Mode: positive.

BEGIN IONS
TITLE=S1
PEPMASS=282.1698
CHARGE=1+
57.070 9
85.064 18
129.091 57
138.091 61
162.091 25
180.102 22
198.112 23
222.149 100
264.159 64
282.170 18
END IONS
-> Likely formula C15H23NO4 ([M+H]+, ion C15H24NO4+). (p = 0.99). Elutes at 12.3 min.
Annotated peaks: 282.170: C15H24NO4+ (precursor) | 264.159: C15H22NO3+ (loss of H2O) | 222.149: C13H20NO2+ (loss of C2H4O2) | 198.112: C10H16NO3+ (loss of C5H8O) | 180.102: C10H14NO2+ | 162.091: C10H12NO+ | 138.091: C8H12NO+ | 129.091: C7H13O2+ | 85.064: C5H9O+ | 57.070: C4H9+

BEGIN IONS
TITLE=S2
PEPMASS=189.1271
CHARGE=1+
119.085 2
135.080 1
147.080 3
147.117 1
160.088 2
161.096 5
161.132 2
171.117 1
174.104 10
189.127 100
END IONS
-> The ion is C13H17O+. (p = 1.00). Elutes at 12.3 min.
Annotated peaks: 189.127: C13H17O+ (precursor) | 174.104: C12H14O+• | 171.117: C13H15+ (loss of H2O) | 161.132: C12H17+ (loss of CO) | 161.096: C11H13O+ (loss of C2H4) | 160.088: C11H12O+• | 147.117: C11H15+ (loss of C2H2O) | 147.080: C10H11O+ (loss of C3H6) | 135.080: C9H11O+ (loss of C4H6) | 119.085: C9H11+ (loss of C4H6O)

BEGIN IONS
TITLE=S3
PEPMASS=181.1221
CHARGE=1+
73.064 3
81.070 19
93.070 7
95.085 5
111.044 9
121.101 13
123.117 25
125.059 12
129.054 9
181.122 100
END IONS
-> The ion is C11H17O2+. (p = 1.00). Elutes at 12.4 min.
Annotated peaks: 181.122: C11H17O2+ (precursor) | 125.059: C7H9O2+ (loss of C4H8) | 123.117: C9H15+ (loss of C2H2O2) | 121.101: C9H13+ (loss of C2H4O2) | 111.044: C6H7O2+ (loss of C5H10) | 95.085: C7H11+ (loss of C4H6O2) | 93.070: C7H9+ (loss of C4H8O2) | 81.070: C6H9+ | 73.064: C4H9O+

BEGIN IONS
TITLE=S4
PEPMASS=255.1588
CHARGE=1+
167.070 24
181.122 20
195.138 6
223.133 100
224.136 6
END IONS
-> Likely formula C14H22O4 ([M+H]+, ion C14H23O4+). (p = 0.98). Elutes at 12.5 min.
Annotated peaks: 223.133: C13H19O3+ (loss of CH4O) | 195.138: C12H19O2+ (loss of C2H4O2) | 181.122: C11H17O2+ (loss of C3H6O2) | 167.070: C9H11O3+ (loss of C5H12O)

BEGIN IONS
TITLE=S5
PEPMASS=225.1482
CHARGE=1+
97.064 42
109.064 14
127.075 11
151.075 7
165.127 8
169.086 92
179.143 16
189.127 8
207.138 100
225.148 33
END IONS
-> Likely formula C13H20O3 ([M+H]+, ion C13H21O3+). (p = 0.97). Elutes at 12.5 min.
Annotated peaks: 225.148: C13H21O3+ (precursor) | 207.138: C13H19O2+ (loss of H2O) | 189.127: C13H17O+ (loss of 2 H2O) | 179.143: C12H19O+ (loss of CH2O2) | 169.086: C9H13O3+ (loss of C4H8) | 165.127: C11H17O+ (loss of C2H4O2) | 151.075: C9H11O2+ (loss of C4H10O) | 127.075: C7H11O2+ (loss of C6H10O) | 109.064: C7H9O+ | 97.064: C6H9O+

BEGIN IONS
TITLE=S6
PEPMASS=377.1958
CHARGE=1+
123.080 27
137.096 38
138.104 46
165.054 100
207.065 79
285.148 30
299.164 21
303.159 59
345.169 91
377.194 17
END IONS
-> The ion is C21H29O6+. (p = 0.99). Elutes at 12.6 min.
Annotated peaks: 377.194: C21H29O6+ (precursor) | 345.169: C20H25O5+ (loss of CH4O) | 303.159: C18H23O4+ (loss of C3H6O2) | 299.164: C19H23O3+ (loss of C2H6O3) | 285.148: C18H21O3+ (loss of C3H8O3) | 207.065: C11H11O4+ | 165.054: C9H9O3+ | 137.096: C9H13O+ | 123.080: C8H11O+

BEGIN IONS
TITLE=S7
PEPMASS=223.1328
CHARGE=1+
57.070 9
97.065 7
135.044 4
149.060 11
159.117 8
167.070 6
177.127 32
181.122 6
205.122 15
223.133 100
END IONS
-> The ion is C13H19O3+. (p = 1.00). Elutes at 12.6 min.
Annotated peaks: 223.133: C13H19O3+ (precursor) | 205.122: C13H17O2+ (loss of H2O) | 181.122: C11H17O2+ (loss of C2H2O) | 177.127: C12H17O+ (loss of CH2O2) | 167.070: C9H11O3+ (loss of C4H8) | 159.117: C12H15+ (loss of CH2O2 + H2O) | 149.060: C9H9O2+ (loss of C4H10O) | 135.044: C8H7O2+ (loss of C5H12O) | 97.065: C6H9O+ | 57.070: C4H9+

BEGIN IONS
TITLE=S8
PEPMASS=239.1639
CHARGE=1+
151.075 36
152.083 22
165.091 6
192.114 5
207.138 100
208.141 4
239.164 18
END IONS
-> The ion is C14H23O3+. (p = 0.99). Elutes at 12.7 min.
Annotated peaks: 239.164: C14H23O3+ (precursor) | 207.138: C13H19O2+ (loss of CH4O) | 165.091: C10H13O2+ (loss of C4H10O) | 152.083: C9H12O2+• | 151.075: C9H11O2+ (loss of C5H12O)

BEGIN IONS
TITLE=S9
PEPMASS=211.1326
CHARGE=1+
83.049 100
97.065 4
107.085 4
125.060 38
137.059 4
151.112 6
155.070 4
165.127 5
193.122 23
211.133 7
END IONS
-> The ion is C12H19O3+. (p = 1.00). Elutes at 12.7 min.
Annotated peaks: 211.133: C12H19O3+ (precursor) | 193.122: C12H17O2+ (loss of H2O) | 165.127: C11H17O+ (loss of CH2O2) | 151.112: C10H15O+ (loss of C2H4O2) | 125.060: C7H9O2+ (loss of C5H10O) | 83.049: C5H7O+

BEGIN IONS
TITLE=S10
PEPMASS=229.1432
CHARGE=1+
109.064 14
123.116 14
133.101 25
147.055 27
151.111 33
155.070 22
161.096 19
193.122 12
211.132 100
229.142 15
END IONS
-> Likely formula C12H20O4 ([M+H]+, ion C12H21O4+). (p = 0.96). Elutes at 12.8 min.
Annotated peaks: 229.142: C12H21O4+ (precursor) | 211.132: C12H19O3+ (loss of H2O) | 193.122: C12H17O2+ (loss of 2 H2O) | 161.096: C11H13O+ (loss of CH8O3) | 155.070: C8H11O3+ (loss of C4H10O) | 151.111: C10H15O+ (loss of C2H6O3) | 133.101: C10H13+ (loss of C2H8O4) | 123.116: C9H15+ | 109.064: C7H9O+

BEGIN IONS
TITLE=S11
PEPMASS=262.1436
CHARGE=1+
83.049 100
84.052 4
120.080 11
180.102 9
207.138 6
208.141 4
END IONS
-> The ion is C15H20NO3+. (p = 1.00). Elutes at 12.8 min.
Annotated peaks: 207.138: C13H19O2+ (loss of C2HNO) | 180.102: C10H14NO2+ (loss of C5H6O) | 120.080: C8H10N+ | 83.049: C5H7O+

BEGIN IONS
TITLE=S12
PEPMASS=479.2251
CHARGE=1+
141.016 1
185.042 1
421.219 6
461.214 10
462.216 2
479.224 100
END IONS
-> Likely formula C23H36O9 ([M+Na]+, ion C23H36NaO9+). (p = 0.87). Elutes at 12.9 min.
Annotated peaks: 479.224: C23H36NaO9+ (precursor) | 461.214: C23H34NaO8+ (loss of H2O) | 421.219: C21H34NaO7+ (loss of C2H2O2) | 185.042: C6H10NaO5+ | 141.016: C4H6NaO4+

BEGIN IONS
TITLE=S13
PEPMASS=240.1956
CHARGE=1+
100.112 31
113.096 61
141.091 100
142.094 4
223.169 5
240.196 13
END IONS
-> Likely formula C14H25NO2 ([M+H]+, ion C14H26NO2+). (p = 0.96). Elutes at 12.9 min.
Annotated peaks: 240.196: C14H26NO2+ (precursor) | 223.169: C14H23O2+ (loss of NH3) | 141.091: C8H13O2+ (loss of C6H13N) | 113.096: C7H13O+ | 100.112: C6H14N+

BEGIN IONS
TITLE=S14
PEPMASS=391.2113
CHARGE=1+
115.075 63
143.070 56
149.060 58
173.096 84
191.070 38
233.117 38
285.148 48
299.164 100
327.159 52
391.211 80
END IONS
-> The ion is C22H31O6+. (p = 0.94). Elutes at 13.0 min.
Annotated peaks: 391.211: C22H31O6+ (precursor) | 327.159: C20H23O4+ (loss of C2H8O2) | 299.164: C19H23O3+ (loss of C3H8O3) | 285.148: C18H21O3+ | 233.117: C14H17O3+ | 191.070: C11H11O3+ | 173.096: C12H13O+ | 149.060: C9H9O2+ | 143.070: C7H11O3+ | 115.075: C6H11O2+

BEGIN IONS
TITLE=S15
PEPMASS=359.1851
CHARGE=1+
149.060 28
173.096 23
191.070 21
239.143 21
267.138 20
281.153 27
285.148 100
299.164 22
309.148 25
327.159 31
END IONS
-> The ion is C21H27O5+. (p = 1.00). Elutes at 13.0 min.
Annotated peaks: 327.159: C20H23O4+ (loss of CH4O) | 309.148: C20H21O3+ (loss of CH6O2) | 299.164: C19H23O3+ (loss of C2H4O2) | 285.148: C18H21O3+ (loss of C3H6O2) | 281.153: C19H21O2+ (loss of C2H6O3) | 267.138: C18H19O2+ (loss of C3H8O3) | 239.143: C17H19O+ | 191.070: C11H11O3+ | 173.096: C12H13O+ | 149.060: C9H9O2+

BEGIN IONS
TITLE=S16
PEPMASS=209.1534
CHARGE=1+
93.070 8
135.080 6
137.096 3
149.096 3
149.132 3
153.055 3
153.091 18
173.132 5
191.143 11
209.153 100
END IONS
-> The ion is C13H21O2+. (p = 1.00). Elutes at 13.1 min.
Annotated peaks: 209.153: C13H21O2+ (precursor) | 191.143: C13H19O+ (loss of H2O) | 173.132: C13H17+ (loss of 2 H2O) | 153.091: C9H13O2+ (loss of C4H8) | 149.132: C11H17+ (loss of C2H4O2) | 149.096: C10H13O+ (loss of C3H8O) | 137.096: C9H13O+ (loss of C4H8O) | 135.080: C9H11O+ (loss of C4H10O) | 93.070: C7H9+

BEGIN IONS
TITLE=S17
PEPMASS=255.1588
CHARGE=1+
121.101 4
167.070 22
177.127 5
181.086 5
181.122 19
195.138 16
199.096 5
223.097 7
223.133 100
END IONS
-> The ion is C14H23O4+. (p = 0.99). Elutes at 13.1 min.
Annotated peaks: 223.133: C13H19O3+ (loss of CH4O) | 199.096: C10H15O4+ (loss of C4H8) | 195.138: C12H19O2+ (loss of C2H4O2) | 181.122: C11H17O2+ (loss of C3H6O2) | 181.086: C10H13O3+ (loss of C4H10O) | 177.127: C12H17O+ (loss of C2H6O3) | 167.070: C9H11O3+ (loss of C5H12O)

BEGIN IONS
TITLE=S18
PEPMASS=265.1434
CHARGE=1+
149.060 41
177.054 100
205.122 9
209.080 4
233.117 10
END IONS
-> The ion is C15H21O4+. (p = 1.00). Elutes at 13.2 min.
Annotated peaks: 233.117: C14H17O3+ (loss of CH4O) | 209.080: C11H13O4+ (loss of C4H8) | 205.122: C13H17O2+ (loss of C2H4O2) | 177.054: C10H9O3+ (loss of C5H12O) | 149.060: C9H9O2+

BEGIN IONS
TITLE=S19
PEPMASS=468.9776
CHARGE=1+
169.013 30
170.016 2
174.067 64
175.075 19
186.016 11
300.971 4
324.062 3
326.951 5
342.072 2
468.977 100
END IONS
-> No annotation. Elutes at 13.2 min.

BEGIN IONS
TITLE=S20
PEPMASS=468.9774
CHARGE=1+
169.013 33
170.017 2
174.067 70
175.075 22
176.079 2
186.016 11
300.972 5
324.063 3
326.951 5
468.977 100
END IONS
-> Unknown. Elutes at 13.2 min.

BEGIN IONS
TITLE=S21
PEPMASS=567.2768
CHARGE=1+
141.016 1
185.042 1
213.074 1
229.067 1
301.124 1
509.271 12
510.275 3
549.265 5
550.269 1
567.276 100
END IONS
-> Likely formula C27H44O11 ([M+Na]+, ion C27H44NaO11+). (p = 0.95). Elutes at 13.2 min.
Chance of each structure for C27H44O11 [M+Na]+: CC12CCC(C3(O)OC(C(=O)O)C(O)C(O)C3O)CC1CCC1C2C(O)CC2(C)C1CCC2(O)C(O)CO 0.10 | something else 0.90
Annotated peaks: 567.276: C27H44NaO11+ (precursor) | 549.265: C27H42NaO10+ (loss of H2O) | 509.271: C25H42NaO9+ (loss of C2H2O2) | 229.067: C8H14NaO6+ | 213.074: C8H14NaO5+ | 185.042: C6H10NaO5+ | 141.016: C4H6NaO4+

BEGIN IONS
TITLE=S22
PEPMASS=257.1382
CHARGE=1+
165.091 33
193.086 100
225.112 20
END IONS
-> Likely formula C13H20O5 ([M+H]+, ion C13H21O5+). (p = 0.93). Elutes at 13.2 min.
Annotated peaks: 225.112: C12H17O4+ (loss of CH4O) | 193.086: C11H13O3+ (loss of C2H8O2) | 165.091: C10H13O2+ (loss of C3H8O3)

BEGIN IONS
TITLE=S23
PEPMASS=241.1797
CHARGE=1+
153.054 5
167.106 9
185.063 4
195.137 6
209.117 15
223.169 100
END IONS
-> The ion is C14H25O3+. (p = 0.96). Elutes at 13.3 min.
Annotated peaks: 223.169: C14H23O2+ (loss of H2O) | 195.137: C12H19O2+ (loss of C2H6O) | 167.106: C10H15O2+ (loss of C4H10O)

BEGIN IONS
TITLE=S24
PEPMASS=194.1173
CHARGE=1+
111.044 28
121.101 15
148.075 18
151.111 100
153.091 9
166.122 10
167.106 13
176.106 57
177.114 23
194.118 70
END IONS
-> Likely formula C11H15NO2 ([M+H]+, ion C11H16NO2+). (p = 0.83). Elutes at 13.3 min.
Chance of each structure for C11H15NO2 [M+H]+: CC1=C(C=NO)C(=O)C(C(C)C)C=C1 0.20 | Cc1coc2c1C(=NO)CC(C)(C)C2 0.03 | something else 0.77
Annotated peaks: 194.118: C11H16NO2+ (precursor) | 176.106: C11H14NO+ (loss of H2O) | 167.106: C10H15O2+ (loss of HCN) | 166.122: C10H16NO+ (loss of CO) | 153.091: C9H13O2+ (loss of C2H3N) | 151.111: C10H15O+ (loss of HNCO) | 148.075: C9H10NO+ (loss of C2H6O) | 121.101: C9H13+ (loss of C2H3NO2) | 111.044: C6H7O2+ (loss of C5H9N)

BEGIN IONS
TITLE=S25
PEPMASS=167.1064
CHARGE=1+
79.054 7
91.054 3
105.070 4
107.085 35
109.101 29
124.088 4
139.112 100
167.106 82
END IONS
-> The ion is C10H15O2+. (p = 1.00). Elutes at 13.4 min.
Annotated peaks: 167.106: C10H15O2+ (precursor) | 139.112: C9H15O+ (loss of CO) | 109.101: C8H13+ (loss of C2H2O2) | 107.085: C8H11+ (loss of C2H4O2) | 79.054: C6H7+ (loss of C4H8O2)

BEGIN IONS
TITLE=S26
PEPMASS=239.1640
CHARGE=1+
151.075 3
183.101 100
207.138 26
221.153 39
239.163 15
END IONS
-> The ion is C14H23O3+. (p = 1.00). Elutes at 13.4 min.
Annotated peaks: 239.163: C14H23O3+ (precursor) | 221.153: C14H21O2+ (loss of H2O) | 207.138: C13H19O2+ (loss of CH4O) | 183.101: C10H15O3+ (loss of C4H8)

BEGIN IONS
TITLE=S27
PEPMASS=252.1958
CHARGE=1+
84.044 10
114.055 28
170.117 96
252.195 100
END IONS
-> The ion is C15H26NO2+. (p = 0.99). Elutes at 13.4 min.
Annotated peaks: 252.195: C15H26NO2+ (precursor) | 170.117: C9H16NO2+ (loss of C6H10) | 114.055: C5H8NO2+ | 84.044: C4H6NO+

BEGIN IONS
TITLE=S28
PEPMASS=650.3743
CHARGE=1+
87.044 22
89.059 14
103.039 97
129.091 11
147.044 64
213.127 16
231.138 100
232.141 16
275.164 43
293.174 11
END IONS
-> Likely formula C31H52O13 ([M+NH4]+, ion C31H56NO13+). (p = 0.97). Elutes at 13.5 min.
Annotated peaks: 293.174: C17H25O4+ | 275.164: C17H23O3+ | 231.138: C15H19O2+ | 213.127: C15H17O+ | 147.044: C9H7O2+ | 129.091: C7H13O2+ | 103.039: C4H7O3+ | 89.059: C4H9O2+ | 87.044: C4H7O2+

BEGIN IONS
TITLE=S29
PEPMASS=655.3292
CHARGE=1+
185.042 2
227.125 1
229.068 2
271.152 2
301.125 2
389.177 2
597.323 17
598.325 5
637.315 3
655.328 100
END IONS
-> Likely formula C31H52O13 ([M+Na]+, ion C31H52NaO13+). (p = 0.98). Elutes at 13.5 min.
Annotated peaks: 655.328: C31H52NaO13+ (precursor) | 597.323: C29H50NaO11+ (loss of C2H2O2) | 389.177: C16H30NaO9+ | 301.125: C12H22NaO7+ | 271.152: C12H24NaO5+ | 229.068: C8H14NaO6+ | 227.125: C10H20NaO4+ | 185.042: C6H10NaO5+

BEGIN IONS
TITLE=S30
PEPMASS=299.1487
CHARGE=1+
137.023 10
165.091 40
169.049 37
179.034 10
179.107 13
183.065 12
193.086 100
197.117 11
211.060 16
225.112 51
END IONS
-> Likely formula C15H22O6 ([M+H]+, ion C15H23O6+). (p = 0.96). Elutes at 13.5 min.
Annotated peaks: 225.112: C12H17O4+ (loss of C3H6O2) | 211.060: C10H11O5+ (loss of C5H12O) | 197.117: C11H17O3+ | 193.086: C11H13O3+ | 183.065: C9H11O4+ | 179.107: C11H15O2+ | 169.049: C8H9O4+ | 165.091: C10H13O2+ | 137.023: C7H5O3+

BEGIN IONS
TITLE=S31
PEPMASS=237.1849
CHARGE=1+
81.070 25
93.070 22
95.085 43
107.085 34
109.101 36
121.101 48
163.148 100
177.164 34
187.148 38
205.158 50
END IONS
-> The ion is C15H25O2+. (p = 1.00). Elutes at 13.5 min.
Annotated peaks: 205.158: C14H21O+ (loss of CH4O) | 187.148: C14H19+ (loss of CH6O2) | 177.164: C13H21+ (loss of C2H4O2) | 163.148: C12H19+ (loss of C3H6O2) | 121.101: C9H13+ | 109.101: C8H13+ | 107.085: C8H11+ | 95.085: C7H11+ | 93.070: C7H9+ | 81.070: C6H9+

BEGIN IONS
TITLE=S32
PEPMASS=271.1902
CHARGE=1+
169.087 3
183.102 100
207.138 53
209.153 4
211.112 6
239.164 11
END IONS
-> Likely formula C15H26O4 ([M+H]+, ion C15H27O4+). (p = 0.94). Elutes at 13.6 min.
Annotated peaks: 239.164: C14H23O3+ (loss of CH4O) | 207.138: C13H19O2+ (loss of C2H8O2) | 183.102: C10H15O3+ (loss of C5H12O)

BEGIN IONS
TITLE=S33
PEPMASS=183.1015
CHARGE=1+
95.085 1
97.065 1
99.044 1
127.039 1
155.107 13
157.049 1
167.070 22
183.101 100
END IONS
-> The ion is C10H15O3+. (p = 1.00) May be an in-source fragment of S32. Elutes at 13.6 min.
Annotated peaks: 183.101: C10H15O3+ (precursor) | 167.070: C9H11O3+ (loss of CH4) | 155.107: C9H15O2+ (loss of CO) | 99.044: C5H7O2+ (loss of C5H8O) | 97.065: C6H9O+ (loss of C4H6O2)

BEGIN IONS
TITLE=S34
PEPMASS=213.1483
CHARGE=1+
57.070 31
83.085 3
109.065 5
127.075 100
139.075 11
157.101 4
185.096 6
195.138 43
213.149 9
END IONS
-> The ion is C12H21O3+. (p = 1.00). Elutes at 13.6 min.
Annotated peaks: 213.149: C12H21O3+ (precursor) | 195.138: C12H19O2+ (loss of H2O) | 139.075: C8H11O2+ (loss of C4H10O) | 127.075: C7H11O2+ (loss of C5H10O) | 109.065: C7H9O+ | 57.070: C4H9+

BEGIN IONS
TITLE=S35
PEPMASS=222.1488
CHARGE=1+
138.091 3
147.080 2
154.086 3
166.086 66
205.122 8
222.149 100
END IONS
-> The ion is C13H20NO2+. (p = 0.99). Elutes at 13.7 min.
Annotated peaks: 222.149: C13H20NO2+ (precursor) | 205.122: C13H17O2+ (loss of NH3) | 166.086: C9H12NO2+ (loss of C4H8) | 138.091: C8H12NO+ (loss of C5H8O)

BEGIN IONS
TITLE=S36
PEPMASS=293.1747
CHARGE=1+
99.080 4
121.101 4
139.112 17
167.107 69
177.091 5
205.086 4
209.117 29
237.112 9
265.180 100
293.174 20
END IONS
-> The ion is C17H25O4+. (p = 0.99). Elutes at 13.7 min.
Annotated peaks: 293.174: C17H25O4+ (precursor) | 265.180: C16H25O3+ (loss of CO) | 237.112: C13H17O4+ (loss of C4H8) | 209.117: C12H17O3+ (loss of C5H8O) | 205.086: C12H13O3+ (loss of C5H12O) | 177.091: C11H13O2+ | 167.107: C10H15O2+ | 139.112: C9H15O+ | 121.101: C9H13+ | 99.080: C6H11O+

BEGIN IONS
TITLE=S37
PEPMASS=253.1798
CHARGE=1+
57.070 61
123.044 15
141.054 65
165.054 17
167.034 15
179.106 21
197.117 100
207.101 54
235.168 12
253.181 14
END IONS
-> The ion is C15H25O3+. (p = 1.00). Elutes at 13.7 min.
Annotated peaks: 253.181: C15H25O3+ (precursor) | 235.168: C15H23O2+ (loss of H2O) | 197.117: C11H17O3+ (loss of C4H8) | 179.106: C11H15O2+ (loss of C4H10O) | 141.054: C7H9O3+ | 123.044: C7H7O2+ | 57.070: C4H9+

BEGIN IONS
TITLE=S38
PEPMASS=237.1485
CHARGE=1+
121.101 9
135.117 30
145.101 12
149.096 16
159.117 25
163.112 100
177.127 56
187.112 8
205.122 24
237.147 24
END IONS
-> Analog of Methyl jasmonate (CCC=CCC1C(=O)CCC1CC(=O)OC); mass difference +12.0000, +C. Ion C14H21O3+, neutral C14H20O3. The formula is firmer than the structure. Elutes at 13.7 min.
Annotated peaks: 237.147: C14H21O3+ (precursor) | 205.122: C13H17O2+ (loss of CH4O) | 187.112: C13H15O+ (loss of CH6O2) | 177.127: C12H17O+ (loss of C2H4O2) | 163.112: C11H15O+ (loss of C3H6O2) | 159.117: C12H15+ (loss of C2H6O3) | 149.096: C10H13O+ (loss of C4H8O2) | 145.101: C11H13+ (loss of C3H8O3) | 135.117: C10H15+ | 121.101: C9H13+

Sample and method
Organism: Ostreopsis
MS platform: LTQ Orbitrap Elite
Extract: PPL solid phase extraction at pH 2
Material: culture supernatant
Study: Non-targted LC-MS/MS of Ostreopsis exometabolome from culture PPL extracts and PLTX standard
Repository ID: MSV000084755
